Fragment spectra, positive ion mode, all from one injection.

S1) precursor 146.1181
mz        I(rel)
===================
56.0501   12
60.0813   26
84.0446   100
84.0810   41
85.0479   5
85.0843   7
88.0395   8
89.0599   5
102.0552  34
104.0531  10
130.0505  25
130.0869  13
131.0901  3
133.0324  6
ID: Ion formula C7H16NO2+; adduct and structure open. (p = 0.99). Retention time: 17 s.
Peaks:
- m/z 130.0869 C6H12NO2+
- m/z 102.0552 C4H8NO2+
- m/z 88.0395 C3H6NO2+
- m/z 84.0810 C5H10N+
- m/z 84.0446 C4H6NO+
- m/z 60.0813 C3H10N+
- m/z 56.0501 C3H6N+

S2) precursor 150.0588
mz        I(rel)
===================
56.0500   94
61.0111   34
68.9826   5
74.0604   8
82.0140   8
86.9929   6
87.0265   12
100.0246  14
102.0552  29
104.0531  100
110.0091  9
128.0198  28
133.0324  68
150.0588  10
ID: Level 2: Methionine | C5H11NO2S | [M+H]+ | CSCCC(N)C(=O)O. Class: Carboxylic acids and derivatives. Retention time: 20 s.
Peaks:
- m/z 150.0588 C5H12NO2S+ precursor
- m/z 133.0324 C5H9O2S+
- m/z 104.0531 C4H10NS+
- m/z 102.0552 C4H8NO2+
- m/z 87.0265 C4H7S+
- m/z 74.0604 C3H8NO+
- m/z 61.0111 C2H5S+
- m/z 56.0500 C3H6N+

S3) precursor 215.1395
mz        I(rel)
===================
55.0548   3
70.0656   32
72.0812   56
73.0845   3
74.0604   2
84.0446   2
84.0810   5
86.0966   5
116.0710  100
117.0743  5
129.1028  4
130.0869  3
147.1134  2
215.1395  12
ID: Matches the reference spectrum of Valylproline. Formula C10H18N2O3, ion [M+H]+, structure CC(C)C(N)C(=O)N1CCCC1C(=O)O. Class: Organic acids and derivatives > Carboxylic acids and derivatives. Retention time: 25 s.
Peaks:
- m/z 215.1395 C10H19N2O3+ precursor
- m/z 147.1134 C6H15N2O2+
- m/z 130.0869 C6H12NO2+
- m/z 129.1028 C6H13N2O+
- m/z 116.0710 C5H10NO2+ (*N1CCCC1C(=O)O)
- m/z 86.0966 C5H12N+
- m/z 84.0810 C5H10N+
- m/z 84.0446 C4H6NO+
- m/z 74.0604 C3H8NO+
- m/z 72.0812 C4H10N+ valine immonium
- m/z 70.0656 C4H8N+ pyrrolinium (proline/pyrrolidine immonium)
- m/z 55.0548 C4H7+

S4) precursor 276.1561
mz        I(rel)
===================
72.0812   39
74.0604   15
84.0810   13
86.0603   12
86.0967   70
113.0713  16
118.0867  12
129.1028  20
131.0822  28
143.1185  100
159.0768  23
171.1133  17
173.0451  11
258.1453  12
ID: Likely formula C11H21N3O5 ([M+H]+, ion C11H22N3O5+). (p = 0.98). Retention time: 26 s.
Peaks:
- m/z 258.1453 C11H20N3O4+
- m/z 173.0451 C7H9O5+
- m/z 171.1133 C8H15N2O2+
- m/z 159.0768 C6H11N2O3+
- m/z 143.1185 C7H15N2O+
- m/z 131.0822 C5H11N2O2+
- m/z 129.1028 C6H13N2O+
- m/z 118.0867 C5H12NO2+
- m/z 113.0713 C5H9N2O+
- m/z 86.0967 C5H12N+
- m/z 86.0603 C4H8NO+
- m/z 84.0810 C5H10N+
- m/z 74.0604 C3H8NO+
- m/z 72.0812 C4H10N+

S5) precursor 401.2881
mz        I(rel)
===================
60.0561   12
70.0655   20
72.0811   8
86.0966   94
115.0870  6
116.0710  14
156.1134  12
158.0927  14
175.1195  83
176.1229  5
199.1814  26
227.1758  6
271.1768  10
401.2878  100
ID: isoleucylleucylarginine, CCC(C)C(N)C(=O)NC(CC(C)C)C(=O)NC(CCCN=C(N)N)C(=O)O or a close isomer (C18H36N6O4, [M+H]+). Class: Polypeptides. (p = 0.97). Retention time: 29 s.
Ranked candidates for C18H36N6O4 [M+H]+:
- leucylleucylarginine, CC(C)CC(N)C(=O)NC(CC(C)C)C(=O)NC(CCCN=C(N)N)C(=O)O (0.30)
- isoleucylleucylarginine, CCC(C)C(N)C(=O)NC(CC(C)C)C(=O)NC(CCCN=C(N)N)C(=O)O (0.04)
- leucylisoleucylarginine, CCC(C)C(NC(=O)C(N)CC(C)C)C(=O)NC(CCCN=C(N)N)C(=O)O (0.03)
- none of these (0.63)
Peaks:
- m/z 401.2878 C18H37N6O4+ precursor
- m/z 271.1768 C12H23N4O3+
- m/z 227.1758 C12H23N2O2+
- m/z 199.1814 C11H23N2O+
- m/z 175.1195 C6H15N4O2+
- m/z 158.0927 C6H12N3O2+
- m/z 156.1134 C7H14N3O+
- m/z 116.0710 C5H10NO2+
- m/z 115.0870 C5H11N2O+
- m/z 86.0966 C5H12N+
- m/z 72.0811 C4H10N+
- m/z 70.0655 C4H8N+

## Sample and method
Organism: Mus musculus
MS platform: Q Exactive
Material: feces
Project: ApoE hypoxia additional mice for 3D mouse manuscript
